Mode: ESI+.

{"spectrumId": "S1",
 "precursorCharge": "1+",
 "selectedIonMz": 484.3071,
 "data": [[126.0250, 1000], [135.1201, 250], [145.1043, 155], [147.1180, 135, "C11H15+"], [149.1331, 241, "C11H17+"], [159.1182, 140, "C12H15+"], [163.1513, 188], [177.1300, 187, "C9H21OS+"], [208.0650, 245, "C7H14NO4S+"], [323.2729, 460, "C24H35+"], [341.2812, 496, "C24H37O+"], [342.2899, 144], [466.2961, 465, "C26H44NO4S+"], [467.2998, 147]]}
-> Putatively Taurolithocholic acid (C26H45NO5S, [M+H]+): CC(CCC(=O)NCCS(=O)(=O)O)C1CCC2C3CCC4CC(O)CCC4(C)C3CCC12C. Class: Lipids and lipid-like molecules / Steroids and steroid derivatives. RT 318 s.

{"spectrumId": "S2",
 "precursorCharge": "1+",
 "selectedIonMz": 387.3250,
 "data": [[133.1054, 542], [135.1208, 552], [147.1176, 733, "C11H15+"], [149.1353, 640], [161.1343, 642, "C12H17+"], [163.1492, 444, "C12H19+"], [175.1516, 516], [187.1489, 756, "C14H19+"], [189.1661, 1000, "C14H21+"], [201.1659, 806, "C15H21+"], [215.1816, 813, "C16H23+"], [241.1938, 469, "C18H25+"], [351.3058, 805, "C26H39+"], [369.3149, 536, "C26H41O+"]]}
-> Composition C26H43O2+; not identified further. Class: Steroids and steroid derivatives. Estimated probability 1.00. RT 392 s.
Ranked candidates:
- CC(O)C(O)CCC(C)C1CCC2C3C(O)CC4CC(O)CCC4(C)C3CCC12C as [M+H-2H2O]+ (in silico) (0.08)
- CCC(=O)CCC(C)C1CCC2C3CC=C4CC(O)CCC4(C)C3CCC12C as [M+H]+ (0.04)
- CC(CCC(O)CCO)C1CCC2C3C(O)CC4CC(O)CCC4(C)C3CCC12C as [M+H-2H2O]+ (in silico) (0.04)
- CC(=O)CCCC(C)C1CCC2C3CC=C4CC(O)CCC4(C)C3CCC12C as [M+H]+ (0.03)
- none of these (0.81)

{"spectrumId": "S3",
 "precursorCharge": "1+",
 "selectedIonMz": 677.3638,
 "data": [[136.0790, 201], [185.1656, 217, "C10H21N2O+"], [188.0688, 41], [188.0826, 54, "C10H10N3O+"], [205.0975, 100, "C11H13N2O2+"], [213.1574, 180], [302.1504, 1000, "C16H20N3O3+"], [303.1519, 162], [465.2036, 124, "C26H29N2O6+"], [466.2104, 62, "C24H28N5O5+"]]}
-> C36H49N6O7+; most likely C36H48N6O7 as [M+H]+. No structure assigned. Estimated probability 0.93. RT 220 s.
Ranked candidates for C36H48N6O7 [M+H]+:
- CCC(C)C(N)C(=O)NC(C(=O)NC(Cc1ccc(O)cc1)C(=O)N1CCCC1C(=O)NC(Cc1c[nH]c2ccccc12)C(=O)O)C(C)C (0.20)
- CCC(C)C(NC(=O)C(N)C(C)C)C(=O)NC(Cc1ccc(O)cc1)C(=O)N1CCCC1C(=O)NC(Cc1c[nH]c2ccccc12)C(=O)O (in silico) (0.13)
- none of these (0.67)

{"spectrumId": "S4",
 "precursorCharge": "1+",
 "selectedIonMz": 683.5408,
 "data": [[184.0743, 258], [185.0783, 88], [277.2202, 52], [339.2194, 54, "C19H31O5+"], [350.2101, 71], [351.2227, 120], [353.1753, 50], [353.2648, 1000, "C19H38NaO4+"], [354.2393, 91], [354.2716, 232], [355.2735, 49], [367.2086, 78], [622.0066, 93], [680.2921, 61]]}
-> Composition C38H76NaO8+; not identified further. Estimated probability 0.95. RT 427 s.

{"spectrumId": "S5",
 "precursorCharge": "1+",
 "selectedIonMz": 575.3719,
 "data": [[126.0246, 444], [148.0058, 304, "C4H6NO3S+"], [201.1670, 209, "C12H25S+"], [213.1642, 285, "C16H21+"], [215.1797, 252, "C16H23+"], [236.0606, 235, "C8H14NO5S+"], [253.1927, 217, "C14H25N2O2+"], [379.2971, 285], [504.3099, 1000], [505.3172, 287, "C26H49O7S+"], [522.3264, 526, "C29H48NO5S+"], [523.3234, 210, "C28H47N2O5S+"], [542.2846, 383], [560.2692, 225]]}
-> C29H55N2O7S+; most likely C29H51NO7S as [M+NH4]+. No structure assigned. Class: Steroids and steroid derivatives. Estimated probability 0.94. RT 299 s.
Ranked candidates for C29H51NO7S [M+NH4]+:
- CC(CCC(O)C(C)C(=O)NCCS(=O)(=O)O)C1CCC2C3C(O)CC4CC(O)CCC4(C)C3CCC12C (in silico) (0.17)
- none of these (0.83)

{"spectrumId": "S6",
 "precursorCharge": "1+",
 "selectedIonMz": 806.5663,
 "data": [[146.9829, 125, "C4H4O4P+"], [184.0753, 1000], [185.0807, 110], [621.4865, 42]]}
-> C46H81NO8P+; most likely C46H80NO8P as [M+H]+. No structure assigned. Class: Glycerophospholipids. Estimated probability 0.90. RT 532 s.

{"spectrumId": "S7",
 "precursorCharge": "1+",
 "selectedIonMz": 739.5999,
 "data": [[184.0730, 203], [185.0775, 60], [381.2132, 47], [381.2978, 1000], [382.2990, 238], [383.3080, 87], [439.2208, 47], [575.4905, 69, "C33H67O7+"], [599.4932, 84]]}
-> Composition C42H84NaO8+; not identified further. Estimated probability 0.96. RT 460 s.

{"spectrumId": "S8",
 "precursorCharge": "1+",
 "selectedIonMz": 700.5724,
 "data": [[184.0757, 140], [252.2671, 131, "C17H34N+"], [264.2677, 1000, "C18H34N+"], [265.2722, 181], [282.2784, 142, "C18H36NO+"], [520.5062, 70, "C34H66NO2+"]]}
-> Head-group and chain ions give hexosylceramide: HexCer 18:1;O2/16:0, C40H77NO8, [M+H]+. Double-bond positions are not determined. RT 516 s.

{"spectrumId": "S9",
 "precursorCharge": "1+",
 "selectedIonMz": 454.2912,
 "data": [[155.0130, 42], [239.2383, 43, "C16H31O+"], [282.2780, 174, "C18H36NO+"], [313.2726, 1000, "C19H37O3+"], [314.2769, 202]]}
-> Level 3: LPE 16:0 | C21H44NO7P | [M+H]+. RT 350 s.

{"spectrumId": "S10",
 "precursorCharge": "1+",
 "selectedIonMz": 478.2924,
 "data": [[95.0858, 54, "C7H11+"], [133.1041, 87], [135.1178, 46, "C10H15+"], [151.1528, 44], [161.1402, 61], [173.0221, 77], [184.0742, 268], [189.1399, 49], [263.2057, 40], [263.2424, 79], [306.2779, 240, "C20H36NO+"], [337.2744, 1000, "C21H37O3+"], [338.2492, 78, "C16H37NO4P+"], [338.2780, 151]]}
-> Composition C23H45NO7P+; not identified further. Class: Glycerophospholipids. Estimated probability 0.98. RT 341 s.

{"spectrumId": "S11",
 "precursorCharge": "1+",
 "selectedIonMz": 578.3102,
 "data": [[148.0063, 880, "C4H6NO3S+"], [184.0748, 100], [258.0441, 68, "C10H12NO5S+"], [349.2914, 67], [417.2703, 120, "C22H41O5S+"], [480.3810, 126], [524.2695, 93], [525.2783, 76], [526.2918, 111], [527.3016, 60], [542.2912, 1000], [543.2918, 253], [544.2279, 64], [544.3007, 261]]}
-> C29H49NNaO7S+; most likely C29H49NO7S as [M+Na]+. No structure assigned. Class: Steroids and steroid derivatives. Estimated probability 0.94. RT 303 s.

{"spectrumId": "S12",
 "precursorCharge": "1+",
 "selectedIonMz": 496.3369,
 "data": [[104.1099, 114], [115.9876, 47], [124.9981, 74], [137.0139, 44], [184.0740, 1000, "C5H15NO4P+"], [185.0801, 110], [185.1602, 50], [242.1719, 41], [250.1926, 52], [292.9241, 44], [478.3301, 60, "C24H49NO6P+"]]}
-> Composition C24H51NO7P+; not identified further. Class: Glycerophospholipids. Estimated probability 0.99. RT 422 s.

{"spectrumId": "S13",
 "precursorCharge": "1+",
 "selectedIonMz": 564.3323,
 "data": [[142.9398, 163, "C2NaO4S+"], [148.0056, 1000], [184.0724, 259, "C10H11NNaO+"], [380.1799, 48], [526.3026, 85], [527.2953, 78], [528.3135, 829], [529.2661, 103], [529.3065, 283], [530.3210, 58], [544.3248, 43], [546.3220, 98, "C29H49NNaO5S+"], [561.2849, 170], [562.3025, 99]]}
-> C29H51NNaO6S+; most likely C29H51NO6S as [M+Na]+. No structure assigned. Class: Steroids and steroid derivatives. Estimated probability 0.93. RT 327 s.
Ranked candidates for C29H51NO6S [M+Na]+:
- 3alpha,7alpha-dihydroxy-5beta-cholestan-26-oyl taurine, CC(CCCC(C)C1CCC2C3C(O)CC4CC(O)CCC4(C)C3CCC12C)C(=O)NCCS(=O)(=O)O (0.10)
- CCC1C(O)C2C3CCC(C(C)CCCC(=O)NCCS(=O)(=O)O)C3C(C)CC2C2(C)CCC(O)CC12 (0.03)
- CC(CCCCCC(=O)NCCS(=O)(=O)O)C1CCC2C3CCC4CC(O)CCC4(C)C3CC(O)C12C (in silico) (0.03)
- none of these (0.84)

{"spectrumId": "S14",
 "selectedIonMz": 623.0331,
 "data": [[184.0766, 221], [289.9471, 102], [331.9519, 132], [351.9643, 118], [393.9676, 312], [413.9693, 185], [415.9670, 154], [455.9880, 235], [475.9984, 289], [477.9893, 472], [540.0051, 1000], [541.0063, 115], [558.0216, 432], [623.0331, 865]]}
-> No annotation. RT 388 s.

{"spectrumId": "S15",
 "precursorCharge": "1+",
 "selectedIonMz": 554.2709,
 "data": [[148.0066, 1000, "C4H6NO3S+"], [149.9921, 104], [347.2319, 152], [365.2580, 127], [500.2417, 891], [501.1869, 95], [501.2430, 253], [516.2092, 139], [518.2466, 570], [519.2536, 127], [534.2131, 233], [536.2715, 359, "C26H43NNaO7S+"], [537.2643, 194], [552.2290, 785]]}
-> C26H45NNaO8S+; most likely C26H45NO8S as [M+Na]+. No structure assigned. Class: Steroids and steroid derivatives. Estimated probability 0.92. RT 241 s.
Ranked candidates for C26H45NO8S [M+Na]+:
- CC(CC(O)C(=O)NCCS(=O)(=O)O)C1CCC2C3C(O)CC4CC(O)CCC4(C)C3CC(O)C12C (0.39)
- CC(CC(O)C(=O)NCCS(=O)(=O)O)C1CC(O)C2C3C(O)CC4CC(O)CCC4(C)C3CCC12C (0.05)
- none of these (0.56)

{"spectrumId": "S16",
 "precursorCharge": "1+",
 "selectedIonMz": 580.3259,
 "data": [[148.0063, 1000, "C4H6NO3S+"], [379.2966, 45], [504.3153, 67], [506.3029, 42], [526.2930, 728], [527.3011, 242], [528.3002, 58], [544.3019, 228], [545.3055, 91], [562.3149, 130, "C29H49NNaO6S+"], [563.3247, 45], [578.2858, 56], [580.3344, 70, "C29H51NNaO7S+ (precursor)"]]}
-> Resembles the [M+Na]+ spectrum of (((3a,7a,14a)-3,7,14-trihydroxy-24-oxocholan-24-yl)amino)ethanesulfonic acid (CC(CCC(=O)NCCS(=O)(=O)O)C1CCC2(O)C3C(O)CC4CC(O)CCC4(C)C3CCC12C, m/z 538.2809); the precursor differs by +C3H6. 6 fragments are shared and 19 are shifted. That gives C29H51NO7S ([M+Na]+). The formula is firmer than the structure. RT 294 s.

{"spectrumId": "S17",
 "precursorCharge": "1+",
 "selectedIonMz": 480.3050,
 "data": [[109.1059, 64], [121.1070, 58], [135.1172, 43, "C10H15+"], [136.1243, 53], [161.1340, 48, "C12H17+"], [163.1158, 48], [163.1493, 53, "C12H19+"], [184.0749, 93], [265.2494, 48], [308.2939, 139, "C20H38NO+"], [309.2988, 60], [321.2549, 47, "C17H38O3P+"], [339.2853, 1000], [340.2909, 314]]}
-> Composition C23H47NO7P+; not identified further. Class: Glycerophospholipids. Estimated probability 1.00. RT 358 s.

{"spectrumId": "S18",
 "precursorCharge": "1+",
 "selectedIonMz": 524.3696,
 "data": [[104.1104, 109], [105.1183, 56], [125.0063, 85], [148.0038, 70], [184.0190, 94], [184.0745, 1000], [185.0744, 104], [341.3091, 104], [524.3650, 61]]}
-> Composition C26H55NO7P+; not identified further. Class: Glycerophospholipids. Estimated probability 0.99. RT 416 s.

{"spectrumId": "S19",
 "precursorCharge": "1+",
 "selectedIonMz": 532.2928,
 "data": [[126.0240, 371], [159.1196, 123, "C9H19S+"], [171.1182, 156, "C13H15+"], [197.1337, 291, "C15H17+"], [199.1507, 225, "C12H23S+"], [213.1657, 214], [224.0605, 256, "C7H14NO5S+"], [225.1266, 127, "C16H17O+"], [253.1965, 306], [307.2411, 477, "C23H31+"], [335.2348, 314, "C24H31O+"], [460.2515, 201, "C26H38NO4S+"], [478.2619, 1000, "C26H40NO5S+"], [479.2654, 287]]}
-> C26H46NO8S+; most likely C26H45NO8S as [M+H]+. No structure assigned. Class: Steroids and steroid derivatives. Estimated probability 0.92. RT 240 s.
Ranked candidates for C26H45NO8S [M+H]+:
- CC(CC(O)C(=O)NCCS(=O)(=O)O)C1CCC2C3C(O)CC4CC(O)CCC4(C)C3CC(O)C12C (0.45)
- CC(CC(O)C(=O)NCCS(=O)(=O)O)C1CC(O)C2C3C(O)CC4CC(O)CCC4(C)C3CCC12C (0.07)
- none of these (0.48)

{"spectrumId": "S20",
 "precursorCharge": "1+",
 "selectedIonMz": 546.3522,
 "data": [[104.1104, 332], [146.9843, 226, "C4H4O4P+"], [184.0763, 68, "C12H10NO+"], [216.9805, 41], [341.3028, 207, "C21H41O3+"], [342.3068, 68], [487.2790, 1000, "C23H45NaO7P+"], [488.2831, 247], [506.3566, 43], [546.3512, 94, "C26H54NNaO7P+ (precursor)"]]}
-> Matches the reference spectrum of LPC 18:0: C26H54NO7P, ion [M+Na]+. Branching and the place of the chain on the backbone are not determined. Belongs to lysophosphatidylcholine. RT 385 s.

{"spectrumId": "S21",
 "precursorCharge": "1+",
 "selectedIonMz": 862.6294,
 "data": [[184.0747, 454], [208.0008, 46], [252.2679, 98, "C17H34N+"], [256.2771, 52], [264.2694, 1000, "C18H34N+"], [265.2719, 131], [282.2818, 138, "C18H36NO+"], [283.2827, 86], [490.4966, 44, "C33H64NO+"], [520.5066, 239, "C34H66NO2+"], [521.5216, 107], [679.4970, 52], [737.4791, 53]]}
-> Level 3: C46H87NO13 | [M+H]+ | Hex2Cer 18:1;O2/16:0 or isomer. Class: dihexosylceramide. RT 499 s.

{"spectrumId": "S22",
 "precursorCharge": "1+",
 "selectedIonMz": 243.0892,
 "data": [[130.0689, 102], [145.0783, 151], [170.0763, 216], [172.0898, 981], [173.0917, 136], [190.1042, 51], [198.0676, 660, "C11H8N3O+"], [198.1913, 42], [199.0708, 61], [199.1019, 51], [200.0857, 149], [216.0785, 1000, "C11H10N3O2+"], [217.0791, 198], [243.0909, 548, "C12H11N4O2+ (precursor)"]]}
-> lumichrome, C12H10N4O2, [M+H]+, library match (level 2). SMILES Cc1cc2nc3[nH]c(=O)[nH]c(=O)c3nc2cc1C. Compound class: Organoheterocyclic compounds > Pteridines and derivatives. RT 204 s.

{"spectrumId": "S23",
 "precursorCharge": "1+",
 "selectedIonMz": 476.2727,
 "data": [[176.9970, 88], [184.0712, 171], [190.9632, 54], [195.0060, 243], [308.9518, 41], [313.2723, 552, "C19H37O3+"], [314.2792, 186], [353.2627, 109], [415.2237, 106, "C19H37NaO6P+"], [433.2291, 1000, "C19H39NaO7P+"], [434.2357, 158], [435.2428, 49], [449.1967, 51], [467.2068, 61]]}
-> Tentative: LPE 16:0 (C21H44NO7P, [M+Na]+). Compound class: lysophosphatidylethanolamine. RT 350 s.

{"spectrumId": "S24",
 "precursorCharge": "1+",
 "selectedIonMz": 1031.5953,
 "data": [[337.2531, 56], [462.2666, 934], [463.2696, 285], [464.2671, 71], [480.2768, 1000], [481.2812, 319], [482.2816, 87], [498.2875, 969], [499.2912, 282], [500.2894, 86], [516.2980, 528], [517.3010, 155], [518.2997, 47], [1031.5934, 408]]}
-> Composition C52H91N2O14S2+; not identified further. Class: Steroids and steroid derivatives. Estimated probability 0.94. RT 256 s.

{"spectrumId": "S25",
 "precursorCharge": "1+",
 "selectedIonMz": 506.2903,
 "data": [[126.0230, 59, "C2H8NO3S+"], [135.1224, 73], [148.0065, 1000, "C4H6NO3S+"], [184.0770, 70], [189.1674, 65, "C11H25S+"], [199.1524, 71, "C12H23S+"], [201.1605, 66], [203.1876, 55], [213.1594, 60], [215.1771, 109], [217.1976, 59], [250.1048, 92, "C11H17NNaO4+"], [488.2816, 297, "C26H43NNaO4S+"], [489.2815, 83]]}
-> Taurolithocholic acid, CC(CCC(=O)NCCS(=O)(=O)O)C1CCC2C3CCC4CC(O)CCC4(C)C3CCC12C or a close isomer (C26H45NO5S, [M+Na]+). Class: Steroids and steroid derivatives. Estimated probability 0.93. RT 319 s.
Ranked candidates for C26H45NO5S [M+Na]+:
- Taurolithocholic acid, CC(CCC(=O)NCCS(=O)(=O)O)C1CCC2C3CCC4CC(O)CCC4(C)C3CCC12C (0.32)
- CC(CCC(=O)NCCS(=O)(=O)O)C1CCC2C3C(O)CC4CCCCC4(C)C3CCC12C (0.14)
- CC(CCC(=O)NCCS(=O)(=O)O)C1CCC2C3CCC4CC(O)CCC4(C)C3CC(C)C12 (0.04)
- CC(CCC(=O)NCCS(=O)(=O)O)C1CCC2C3CCC4CCCCC4(C)C3CC(O)C12C (in silico) (0.03)
- none of these (0.47)

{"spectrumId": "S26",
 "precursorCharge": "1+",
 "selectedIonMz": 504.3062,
 "data": [[120.9707, 91], [164.0086, 52, "C2H8NNaO4P+"], [176.9927, 48, "C3H7NaO5P+"], [184.0721, 163], [195.0070, 291], [341.2444, 77], [341.3044, 651, "C21H41O3+"], [342.3027, 97], [381.2977, 78, "C21H42NaO4+"], [443.2587, 141, "C21H41NaO6P+"], [461.2649, 1000, "C21H43NaO7P+"], [462.2639, 232], [477.2214, 70], [504.3048, 84, "C23H48NNaO7P+ (precursor)"]]}
-> C23H48NO7P, [M+Na]+: LPE 18:0 or an isomer (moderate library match). Class: lysophosphatidylethanolamine. RT 381 s.

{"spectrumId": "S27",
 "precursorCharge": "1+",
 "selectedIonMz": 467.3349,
 "data": [[145.1026, 286, "C11H13+"], [147.1187, 233, "C11H15+"], [157.0894, 306], [159.1225, 357], [173.1351, 242], [201.1639, 356, "C15H21+"], [213.1651, 452, "C16H21+"], [227.1783, 254, "C17H23+"], [241.1961, 275, "C18H25+"], [253.1945, 846, "C19H25+"], [255.2137, 317, "C19H27+"], [351.3025, 494, "C26H39+"], [395.2898, 374], [413.3038, 1000, "C27H41O3+"]]}
-> Varanic acid, C27H46O6, [M+H]+, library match (level 2). SMILES C1C(O)CCC2(C)C1CC(O)C1C2CC(O)C2(C)C(C(C)CCC(O)C(C)C(=O)O)CCC12 A positional isomer or stereoisomer could give the same spectrum. (Lipids and lipid-like molecules / Steroids and steroid derivatives). RT 303 s.

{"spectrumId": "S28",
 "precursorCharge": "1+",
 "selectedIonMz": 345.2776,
 "data": [[107.0909, 69], [145.1037, 96], [147.1195, 120], [149.1349, 43], [159.1200, 122], [161.1355, 98], [173.1338, 215, "C13H17+"], [187.1502, 114, "C14H19+"], [199.1487, 92, "C15H19+"], [213.1633, 54, "C16H21+"], [255.2106, 1000, "C19H27+"], [256.2144, 228], [273.2214, 90, "C19H29O+"], [309.2565, 85, "C23H33+"]]}
-> Composition C23H37O2+; not identified further. Class: Steroids and steroid derivatives. Estimated probability 0.99. RT 331 s.
Ranked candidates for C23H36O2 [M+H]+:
- CC(=O)C(C)C1CCC2C3CC=C4CC(O)CCC4(C)C3CCC12C (0.39)
- C=C=CC(O)C1CCC2C3CCC4CC(O)CCC4(C)C3CCC12C (0.04)
- CC(=O)C(C)C1CCC2C3CCC4C(CCC5(O)CC45)C3CCC12C (0.04)
- CC(C1CO1)C1CCC2C3CC=C4CC(O)CCC4(C)C3CCC12C (0.04)
- none of these (0.49)

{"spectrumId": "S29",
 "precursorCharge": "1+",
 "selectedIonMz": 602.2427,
 "data": [[119.0931, 63], [148.0075, 782, "C4H6NO3S+"], [149.0110, 83], [361.2512, 127], [486.2616, 1000], [487.2647, 295], [488.1596, 55], [488.2564, 128], [502.2296, 61], [504.2654, 218], [505.2761, 83, "C26H42NaO8+"], [506.2828, 51], [570.2397, 51], [600.4012, 63]]}
-> C26H45NO9S2, [M+Na]+: CC(CCC(=O)NCCS(=O)(=O)O)C1CCC2C3CCC4CC(OS(=O)(=O)O)CCC4(C)C3CC(O)C12C or an isomer (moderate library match). The isomer CC(CCC(=O)NCCS(=O)(=O)O)C1CCC2C3C(O)CC4CC(OS(=O)(=O)O)CCC4(C)C3CCC12C fits about as well. RT 252 s.

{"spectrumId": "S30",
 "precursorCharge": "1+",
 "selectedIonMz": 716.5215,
 "data": [[95.0906, 110], [104.1106, 116], [123.1209, 189], [163.1504, 90], [165.1693, 79], [184.0778, 1000, "C12H10NO+"], [239.2390, 141, "C16H31O+"], [263.2379, 114, "C18H31O+"], [282.2998, 103], [306.2607, 96], [313.2709, 102], [575.5081, 879, "C37H67O4+"], [576.5067, 289], [577.5198, 79, "C37H69O4+"]]}
-> Composition C39H75NO8P+; not identified further. Class: Glycerophospholipids. Estimated probability 1.00. RT 462 s.

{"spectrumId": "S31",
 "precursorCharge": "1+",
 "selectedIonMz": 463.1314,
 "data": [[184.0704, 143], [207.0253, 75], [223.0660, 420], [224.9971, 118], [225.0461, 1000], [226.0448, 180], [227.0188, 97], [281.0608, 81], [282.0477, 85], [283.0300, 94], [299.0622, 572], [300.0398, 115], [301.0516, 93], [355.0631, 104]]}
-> Composition C23H22F3N2O3S+; not identified further. Estimated probability 0.92. RT 423 s.

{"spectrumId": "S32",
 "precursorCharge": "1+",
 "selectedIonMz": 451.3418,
 "data": [[147.1176, 513, "C11H15+"], [149.1344, 539, "C11H17+"], [157.0889, 749], [161.1342, 811, "C12H17+"], [163.1486, 513, "C12H19+"], [175.1522, 506], [187.1514, 454], [189.1676, 573], [201.1653, 735, "C15H21+"], [203.1788, 463, "C15H23+"], [215.1800, 1000, "C16H23+"], [255.2104, 614], [397.3039, 809], [415.3196, 599, "C27H43O3+"]]}
-> C27H46O5, [M+H]+, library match (level 2). SMILES CC(CCC(O)C(C)C(=O)O)C1CCC2C3C(O)CC4CC(O)CCC4(C)C3CCC12C. RT 336 s.

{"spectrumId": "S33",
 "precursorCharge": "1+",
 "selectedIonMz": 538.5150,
 "data": [[252.2676, 80, "C17H34N+"], [264.2667, 1000, "C18H34N+"], [265.2705, 141], [282.2765, 128], [283.2808, 48]]}
-> ceramide; Cer 18:1;O2/16:0; C34H67NO3; [M+H]+. Double-bond positions are not determined. RT 561 s.

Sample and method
Source given for the study: animalia
Mass spectrometer: maXis
Preparation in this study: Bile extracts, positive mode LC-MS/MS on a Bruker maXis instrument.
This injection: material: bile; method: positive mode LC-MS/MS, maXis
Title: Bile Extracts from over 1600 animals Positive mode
